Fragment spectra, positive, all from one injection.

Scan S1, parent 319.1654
High, over 25%:
148.076 [C9H10NO+],166.086 [C9H12NO2+],194.081 [C10H12NO3+]
Mid, 5 to 25%:
124.076 [C7H10NO+],231.150 [C14H19N2O+ loss of C3H4O3],273.160 [C16H21N2O2+ loss of CH2O2],301.153
Low, up to 5%:
81.071,107.086,108.081,109.101,131.085,132.081,134.060,136.076 [C8H10NO+],138.091,145.101,149.081,150.091,167.090,168.102,176.071 [C10H10NO2+],178.086,194.117,195.085,254.199,259.143,272.209,274.164,283.142,291.169,300.203,301.212
-> Ion C17H23N2O4+, likely [M+H]+ of C17H22N2O4; structure open. Estimated probability 0.92. It comes off at 3.5 min.

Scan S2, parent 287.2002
High, over 25%:
287.199 [precursor]
Mid, 5 to 25%:
79.055 [C6H7+],81.071 [C6H9+],93.070 [C7H9+],95.086 [C7H11+],105.070 [C8H9+],107.086 [C8H11+],109.102 [C8H13+],119.086 [C9H11+],121.101 [C9H13+],131.086 [C10H11+],133.101 [C10H13+],135.117 [C10H15+],143.086 [C11H11+],145.101 [C11H13+],147.116 [C11H15+],157.101 [C12H13+],159.080 [C11H11O+],159.117 [C12H15+],169.101 [C13H13+],171.080 [C12H11O+],171.117 [C13H15+],173.132 [C13H17+],183.117 [C14H15+],185.096 [C13H13O+],185.133 [C14H17+],197.132 [C15H17+ loss of C4H10O2],199.148 [C15H19+ loss of C4H8O2],209.131,213.164 [C16H21+ loss of C3H6O2],223.149 [C17H19+ loss of C2H8O2],241.159 [C17H21O+ loss of C2H6O],241.195 [C18H25+ loss of CH2O2],251.179 [C19H23+ loss of 2 H2O],269.155,269.190 [C19H25O+ loss of H2O]
-> Composition C19H27O2+; not identified further. Estimated probability 1.00. It comes off at 3.5 min.

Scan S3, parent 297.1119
High, over 25%:
133.065 [C9H9O+]
Mid, 5 to 25%:
105.070 [C8H9+],107.049 [C7H7O+],149.060 [C9H9O2+],165.055 [C9H9O3+],251.179,279.100,297.111 [precursor]
Low, up to 5%:
121.065 [C8H9O+],123.044 [C7H7O2+],131.086,134.068,137.060,145.065,145.101,159.117,195.117,209.133,261.091 [C18H13O2+ loss of 2 H2O],279.210
-> Level 3: related to the [M+H-H2O]+ ion of Enterolactone, O=C1OCC(Cc2cccc(O)c2)C1Cc1cccc(O)c1, with +O (+15.9949 Da). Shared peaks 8, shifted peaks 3. Ion formula C18H17O4+. Treat the relationship as a lead only. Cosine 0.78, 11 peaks. It comes off at 3.6 min.

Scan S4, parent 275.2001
High, over 25%:
95.086 [C7H11+],105.070 [C8H9+],119.085 [C9H11+],121.101 [C9H13+],147.116 [C11H15+],159.117 [C12H15+],171.117 [C13H15+],211.148 [C16H19+ loss of C2H8O2],229.159 [C16H21O+ loss of C2H6O],229.194,257.189,275.200 [precursor]
Mid, 5 to 25%:
79.055 [C6H7+],81.070 [C6H9+],93.070 [C7H9+],97.065 [C6H9O+],107.086 [C8H11+],109.101 [C8H13+],123.080 [C8H11O+],131.086 [C10H11+],133.101 [C10H13+],135.080 [C9H11O+],145.101 [C11H13+],147.080 [C10H11O+],161.096 [C11H13O+],169.102,173.096 [C12H13O+],173.132 [C13H17+],183.117,185.132 [C14H17+ loss of C4H10O2],187.112 [C13H15O+ loss of C5H12O],201.127 [C14H17O+ loss of C4H10O],217.122 [C14H17O2+ loss of C4H10],229.122,230.163,257.117
-> Composition C18H27O2+; not identified further. Estimated probability 1.00. It comes off at 3.6 min.

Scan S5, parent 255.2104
High, over 25%:
255.210 [precursor]
Mid, 5 to 25%:
81.071 [C6H9+],93.070 [C7H9+],95.086 [C7H11+],105.070 [C8H9+],107.086 [C8H11+],109.101 [C8H13+],119.086 [C9H11+],121.101 [C9H13+],131.086 [C10H11+],133.101 [C10H13+],145.101 [C11H13+],147.117 [C11H15+],159.117 [C12H15+ loss of C7H12],161.132 [C12H17+ loss of C7H10],171.117 [C13H15+ loss of C6H12],173.132 [C13H17+ loss of C6H10],185.132 [C14H17+ loss of C5H10],199.148 [C15H19+ loss of C4H8]
Low, up to 5%:
67.055 [C5H7+],69.070 [C5H9+],79.055 [C6H7+],109.065,117.070 [C9H9+],123.117 [C9H15+],143.085 [C11H11+],149.133 [C11H17+],157.101 [C12H13+ loss of C7H14],191.141,197.133 [C15H17+ loss of C4H10],198.136,209.134,213.164 [C16H21+ loss of C3H6],227.179 [C17H23+ loss of C2H4],237.164,251.058
-> Composition C19H27+; not identified further. Estimated probability 0.96. It comes off at 3.6 min.
Ranked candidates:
  Androsterone, CC12CCC3C(CCC4CC(O)CCC43C)C1CCC2=O as [M+H-2H2O]+, p=0.17
  CC12CCCC1C1=CC=C3C=CCCC3(C)C1CC2 as [M+H]+, p=0.16
  something else, p=0.67

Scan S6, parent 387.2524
High, over 25%:
81.070 [C6H9+],107.086 [C8H11+],159.117 [C12H15+],202.084,333.220,351.232 [C24H31O2+ loss of 2 H2O],369.167,369.242 [C24H33O3+ loss of H2O],387.254 [precursor]
Mid, 5 to 25%:
93.071 [C7H9+],95.086 [C7H11+],113.059 [C6H9O2+],119.086 [C9H11+],121.101 [C9H13+],131.086 [C10H11+],133.102 [C10H13+],137.095,147.117 [C11H15+],157.101 [C12H13+],161.196,185.132 [C14H17+],199.149 [C15H19+],211.148 [C16H19+]
-> Composition C24H35O4+; not identified further. Class: Steroids and steroid derivatives. Estimated probability 0.98. It comes off at 3.6 min.
Ranked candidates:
  Bufalin, CC12CCC(O)CC1CCC1C2CCC2(C)C(c3ccc(=O)oc3)CCC12O as [M+H]+, p=0.09
  CC(CCC(=O)O)C1CCC2C3C(=O)C(O)C4CC(=O)CCC4(C)C3CCC12C as [M+H-H2O]+, p=0.06
  3,12-Dioxo-5beta-chol-14-en-24-oic Acid, CC(CCC(=O)O)C1CC=C2C3CCC4CC(=O)CCC4(C)C3CC(=O)C21C as [M+H]+, p=0.06
  2beta,3beta-Dihydroxy-6-oxo-5alpha-chol-7-en-24-oic acid, CC(CCC(=O)O)C1CCC2C3=CC(=O)C4CC(O)C(O)CC4(C)C3CCC21C as [M+H-H2O]+, p=0.04
  CC(C=CC(=O)O)C1CCC2C3CC(=O)C4CC(=O)CCC4(C)C3CCC12C as [M+H]+ (in silico), p=0.03
  something else, p=0.72

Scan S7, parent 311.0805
High, over 25%:
108.045 [C6H6NO+],156.011 [C6H6NO2S+ from *S(=O)(=O)c1ccc(N)cc1],156.077 [C6H10N3O2+ from *Nc1cc(OC)nc(OC)n1],311.081 [precursor]
Mid, 5 to 25%:
92.050 [C6H6N+ from *c1ccc(N)cc1],218.023 [C6H8N3O4S+ from *S(=O)(=O)Nc1cc(OC)nc(OC)n1],245.103 [C12H13N4O2+ loss of H2O2S]
Low, up to 5%:
68.050,110.060 [C6H8NO+],127.050 [C5H7N2O2+],154.061 [C6H8N3O2+ from *Nc1cc(OC)nc(OC)n1],155.069,157.081,173.058,230.079,236.033
-> Level 2: Sulfadimethoxine | C12H14N4O4S | [M+H]+ | COc1cc(NS(=O)(=O)c2ccc(N)cc2)nc(OC)n1. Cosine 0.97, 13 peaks. It comes off at 3.6 min.

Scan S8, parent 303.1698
High, over 25%:
83.086 [C6H11+],108.081 [C7H10N+],126.091 [C7H12NO+],136.076 [C8H10NO+],150.091 [C9H12NO+],178.086 [C10H12NO2+]
Mid, 5 to 25%:
55.055 [C4H7+],180.102 [C10H14NO2+],233.164 [C14H21N2O+ loss of C3H2O2],257.190,275.175 [C16H23N2O2+ loss of CO],285.158,303.167 [precursor]
Low, up to 5%:
81.070,95.086,107.086,123.081,124.076,127.095,134.096,135.080,145.101,147.117,151.095,179.090,239.179,261.160 [C15H21N2O2+ loss of C2H2O],276.179,285.185
-> Composition C17H23N2O3+; not identified further. Estimated probability 0.99. It comes off at 3.6 min.

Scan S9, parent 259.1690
High, over 25%:
81.070 [C6H9+],157.101 [C12H13+],213.164 [C16H21+ loss of CH2O2],259.169 [precursor]
Mid, 5 to 25%:
67.055 [C5H7+],69.071 [C5H9+],91.055 [C7H7+],93.070 [C7H9+],95.086 [C7H11+],105.070 [C8H9+],109.101 [C8H13+],119.086 [C9H11+],123.044 [C7H7O2+],128.143,131.085 [C10H11+],133.101 [C10H13+],136.112,143.085 [C11H11+],145.101 [C11H13+],147.117 [C11H15+],159.117 [C12H15+],161.060 [C10H9O2+ loss of C7H14],163.076 [C10H11O2+ loss of C7H12],171.117 [C13H15+ loss of C4H8O2],183.079,185.132 [C14H17+ loss of C3H6O2],186.104 [C13H14O+•],193.122 [C12H17O2+ loss of C5H6],199.111 [C14H15O+ loss of C3H8O],199.148 [C15H19+ loss of C2H4O2],212.083,213.127 [C15H17O+ loss of C2H6O],214.168,217.122 [C14H17O2+ loss of C3H6],241.158 [C17H21O+ loss of H2O],241.195
-> Composition C17H23O2+; not identified further. Estimated probability 1.00. It comes off at 3.7 min.

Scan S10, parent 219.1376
High, over 25%:
159.117 [C12H15+ loss of C2H4O2],173.132 [C13H17+ loss of CH2O2],201.127 [C14H17O+ loss of H2O],219.138 [precursor]
Mid, 5 to 25%:
81.070 [C6H9+],93.070 [C7H9+],105.070 [C8H9+],117.070 [C9H9+],119.086 [C9H11+],131.085 [C10H11+ loss of C4H8O2],145.101 [C11H13+ loss of C3H6O2],155.086 [C12H11+ loss of C2H8O2],157.101 [C12H13+ loss of C2H6O2],160.121,163.075 [C10H11O2+ loss of C4H8],175.075 [C11H11O2+ loss of C3H8],183.117 [C14H15+ loss of 2 H2O],184.081,191.143 [C13H19O+ loss of CO]
Low, up to 5%:
56.965,79.055,91.055,95.086,107.086 [C8H11+],121.065 [C8H9O+ loss of C6H10O],121.101 [C9H13+ loss of C5H6O2],133.065,133.102,135.081,145.064 [C10H9O+ loss of C4H10O],157.066,159.081 [C11H11O+ loss of C3H8O],168.094,177.090,189.092 [C12H13O2+ loss of C2H6],201.163
-> Composition C14H19O2+; not identified further. Estimated probability 1.00. It comes off at 3.7 min.

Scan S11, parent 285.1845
High, over 25%:
239.179 [C18H23+ loss of CH2O2],285.185 [precursor]
Mid, 5 to 25%:
67.055 [C5H7+],81.070 [C6H9+],93.070 [C7H9+],95.086 [C7H11+],105.070 [C8H9+],107.049 [C7H7O+],107.086 [C8H11+],109.101 [C8H13+],119.086 [C9H11+],131.086 [C10H11+],133.101 [C10H13+],143.086 [C11H11+],145.101 [C11H13+],147.117 [C11H15+],155.085 [C12H11+],157.101 [C12H13+],159.116 [C12H15+],171.117 [C13H15+],181.101 [C14H13+],183.116 [C14H15+],185.132 [C14H17+],191.108 [C12H15O2+ loss of C7H10],197.133 [C15H17+ loss of C4H8O2],211.148 [C16H19+ loss of C3H6O2],225.164 [C17H21+ loss of C2H4O2],267.175 [C19H23O+ loss of H2O],267.210
Low, up to 5%:
56.966,84.911,87.995,121.101 [C9H13+],167.071,169.102 [C13H13+],225.128 [C16H17O+ loss of C3H8O]
-> Composition C19H25O2+; not identified further. Estimated probability 1.00. It comes off at 3.7 min.

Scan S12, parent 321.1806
High, over 25%:
108.081 [C7H10N+],126.091 [C7H12NO+],150.091 [C9H12NO+],168.102 [C9H14NO2+],178.086 [C10H12NO2+],196.097 [C10H14NO3+],275.175 [C16H23N2O2+ loss of CH2O2],303.170 [C17H23N2O3+ loss of H2O]
Mid, 5 to 25%:
55.055 [C4H7+],83.086 [C6H11+],136.076 [C8H10NO+],233.165 [C14H21N2O+ loss of C3H4O3],293.186 [C16H25N2O3+ loss of CO],321.180 [precursor]
Low, up to 5%:
134.096,151.095,169.105,179.090,261.160 [C15H21N2O2+ loss of C2H4O2],276.178,285.159,304.173
-> Ion C17H25N2O4+, likely [M+H]+ of C17H24N2O4; structure open. Estimated probability 0.92. It comes off at 3.7 min.

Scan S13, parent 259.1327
High, over 25%:
123.044 [C7H7O2+],161.060 [C10H9O2+ loss of C6H10O],163.075 [C10H11O2+ loss of C6H8O],259.133 [precursor]
Mid, 5 to 25%:
69.071 [C5H9+],81.070 [C6H9+],97.065 [C6H9O+],135.080 [C9H11O+],136.112,149.060 [C9H9O2+],157.101 [C12H13+],171.117 [C13H15+ loss of C3H4O3],199.111 [C14H15O+ loss of C2H4O2],212.083,213.127 [C15H17O+ loss of CH2O2],213.163,229.122 [C15H17O2+ loss of CH2O],241.075,241.122 [C16H17O2+ loss of H2O]
Low, up to 5%:
67.055 [C5H7+],95.086 [C7H11+],105.070 [C8H9+],107.086 [C8H11+],121.065 [C8H9O+],124.076,131.086 [C10H11+],143.085 [C11H11+],162.063,164.079,179.071 [C10H11O3+ loss of C6H8],185.096 [C13H13O+ loss of C3H6O2],185.133 [C14H17+ loss of C2H2O3],186.103,211.076 [C14H11O2+ loss of C2H8O],215.106 [C14H15O2+ loss of C2H4O],231.138 [C15H19O2+ loss of CO]
-> Composition C16H19O3+; not identified further. Estimated probability 1.00. It comes off at 3.7 min.

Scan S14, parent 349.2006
High, over 25%:
267.175 [C19H23O+ loss of CH6O4],285.185 [C19H25O2+ loss of CH2O2 + H2O],303.196 [C19H27O3+ loss of CH2O2],331.190 [C20H27O4+ loss of H2O],349.199 [precursor]
Mid, 5 to 25%:
81.070 [C6H9+],93.070 [C7H9+],95.086 [C7H11+],105.070 [C8H9+],107.086 [C8H11+],119.085 [C9H11+],121.101 [C9H13+],131.086 [C10H11+],133.101 [C10H13+],145.101 [C11H13+],147.080 [C10H11O+],147.117 [C11H15+],159.117 [C12H15+],163.112 [C11H15O+],171.117 [C13H15+],173.133 [C13H17+],175.112 [C12H15O+],185.132 [C14H17+],189.126,191.107 [C12H15O2+],211.147,225.163,243.175 [C17H23O+],255.174 [C18H23O+ loss of C2H6O4],267.210,285.220,289.180 [C18H25O3+ loss of C2H4O2],295.205,313.180 [C20H25O3+ loss of 2 H2O],313.215,331.226
-> Composition C20H29O5+; not identified further. Estimated probability 1.00. It comes off at 3.7 min.

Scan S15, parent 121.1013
High, over 25%:
79.055 [C6H7+ loss of C3H6],93.070 [C7H9+ loss of C2H4],121.101 [precursor]
Mid, 5 to 25%:
55.055 [C4H7+ loss of C5H6],67.055 [C5H7+ loss of C4H6],91.055 [C7H7+ loss of C2H6],95.050,105.070 [C8H9+ loss of CH4]
Low, up to 5%:
94.073,97.008,103.054,116.966
-> Composition C9H13+; not identified further. Estimated probability 1.00. It comes off at 3.7 min.

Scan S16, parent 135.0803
High, over 25%:
79.055 [C6H7+ loss of C3H4O],91.055 [C7H7+ loss of C2H4O],93.070 [C7H9+ loss of C2H2O],107.086 [C8H11+ loss of CO],135.081 [precursor]
Mid, 5 to 25%:
55.019 [C3H3O+ loss of C6H8],55.055 [C4H7+ loss of C5H4O],67.055 [C5H7+ loss of C4H4O],69.071 [C5H9+ loss of C4H2O],81.070 [C6H9+ loss of C3H2O],95.049 [C6H7O+ loss of C3H4],105.070 [C8H9+ loss of CH2O],106.073,107.049 [C7H7O+ loss of C2H4],109.065 [C7H9O+ loss of C2H2],115.054,117.070 [C9H9+ loss of H2O],119.086
Low, up to 5%:
94.073
-> Composition C9H11O+; not identified further. Estimated probability 1.00. It comes off at 3.8 min.

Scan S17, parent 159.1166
High, over 25%:
131.086 [C10H11+ loss of C2H4],159.117 [precursor]
Mid, 5 to 25%:
105.070 [C8H9+ loss of C4H6],117.070 [C9H9+ loss of C3H6],144.093 [C11H12+•]
Low, up to 5%:
55.935,67.055 [C5H7+ loss of C7H8],72.082,79.054,81.070 [C6H9+ loss of C6H6],90.948,91.055 [C7H7+ loss of C5H8],93.070,95.086 [C7H11+ loss of C5H4],107.951,113.964,115.054 [C9H7+ loss of C3H8],117.960,119.086 [C9H11+ loss of C3H4],125.961,128.951,129.070 [C10H9+ loss of C2H6],130.077,131.974,132.089,135.946,135.970,141.070,144.057,146.961,147.163,157.101
-> Composition C12H15+; not identified further. Estimated probability 1.00. It comes off at 3.8 min.
Ranked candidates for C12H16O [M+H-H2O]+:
  4,6-dimethyl-1,2,3,4-tetrahydronaphthalen-1-ol, Cc1ccc2c(c1)C(C)CCC2O, p=0.09
  1,6-dimethyl-3,4-dihydro-2H-naphthalen-1-ol, Cc1ccc2c(c1)CCCC2(C)O, p=0.09
  4,5-dimethyl-1,2,3,4-tetrahydronaphthalen-1-ol, Cc1cccc2c1C(C)CCC2O, p=0.05
  2,2,5-trimethyl-1,3-dihydroinden-1-ol, Cc1ccc2c(c1)CC(C)(C)C2O, p=0.03
  something else, p=0.74

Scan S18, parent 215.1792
High, over 25%:
159.117 [C12H15+ loss of C4H8],215.179 [precursor]
Mid, 5 to 25%:
81.070 [C6H9+],105.070 [C8H9+],119.086 [C9H11+ loss of C7H12],121.101 [C9H13+ loss of C7H10],133.101 [C10H13+ loss of C6H10],135.117 [C10H15+ loss of C6H8],145.101 [C11H13+ loss of C5H10],147.117 [C11H15+ loss of C5H8],173.132 [C13H17+ loss of C3H6]
Low, up to 5%:
55.055 [C4H7+],67.055 [C5H7+],69.071 [C5H9+],79.055 [C6H7+],83.086 [C6H11+],91.055 [C7H7+],93.070 [C7H9+],95.086 [C7H11+],97.101,107.086 [C8H11+],109.101 [C8H13+],117.070 [C9H9+ loss of C7H14],131.086 [C10H11+ loss of C6H12],134.104,149.132 [C11H17+ loss of C5H6],159.081,160.120,161.132,171.117,186.140,187.148 [C14H19+ loss of C2H4],197.132,200.156
-> Composition C16H23+; not identified further. Estimated probability 1.00. It comes off at 3.8 min.

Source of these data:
Organism or sample type: Rattus norvegicus
Acquired on: Q Exactive
Sample: method: C18 reverse phase, positive mode, Q Exactive; strain: Sprague Dawley; latitude and longitude as deposited: 42.06 N, 87.67 W; time: time point 2; extract: methanol-water methanol-water (1:1); treatment: prebiotic diet (GOS and polydextrose); material: feces
Title: ONR Primary - Stool and Plasma
Keywords: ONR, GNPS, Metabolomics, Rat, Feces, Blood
